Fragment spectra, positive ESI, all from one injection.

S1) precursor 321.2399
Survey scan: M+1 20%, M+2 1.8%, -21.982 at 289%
strong (>30%): 321.240 [precursor]
weak (<5%): 101.060 [C5H9O2+] 102.063 163.097
Likely formula C18H34O3 ([M+Na]+, ion C18H34NaO3+). Another ion of the same compound would help confirm this. Retention time: 14.1 min. Collision energy 30.

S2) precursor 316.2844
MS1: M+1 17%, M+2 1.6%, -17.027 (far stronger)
strong (>30%): 299.258 [C18H35O3+ (NH3 lost)]
medium (5-30%): 57.071 [C4H9+] 67.055 [C5H7+] 69.070 [C5H9+] 71.086 [C5H11+] 81.070 [C6H9+] 83.086 [C6H11+] 95.086 [C7H11+] 97.101 [C7H13+] 109.101 [C8H13+] 111.117 [C8H15+] 123.117 [C9H15+] 141.127 [C9H17O+] 245.226 [C18H29+ (H9NO3 lost)] 253.252 [C17H33O+ (CH5NO2 lost)] 263.237 [C18H31O+ (2 H2O + NH3 lost)] 281.248 [C18H33O2+ (H2O + NH3 lost)] 300.262
Composition C18H38NO3+; not identified further. Retention time: 14.1 min. Collision energy 30.

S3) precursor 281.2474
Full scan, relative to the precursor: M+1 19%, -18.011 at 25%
strong (>30%): 57.071 [C4H9+] 67.055 [C5H7+] 69.070 [C5H9+] 71.086 [C5H11+] 81.070 [C6H9+] 83.086 [C6H11+] 95.085 [C7H11+] 97.101 [C7H13+] 109.101 [C8H13+] 123.117 [C9H15+] 141.127 [C9H17O+]
medium (5-30%): 55.055 [C4H7+] 79.055 [C6H7+] 107.085 [C8H11+] 111.117 [C8H15+] 119.085 [C9H11+] 133.101 245.226 [C18H29+ (2 H2O lost)]
Composition C18H33O2+; not identified further. Likely class: Fatty Acyls. Retention time: 14.1 min. Collision energy 30.

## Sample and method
Instrument: Thermo Scientific Q Exactive Plus
MassIVE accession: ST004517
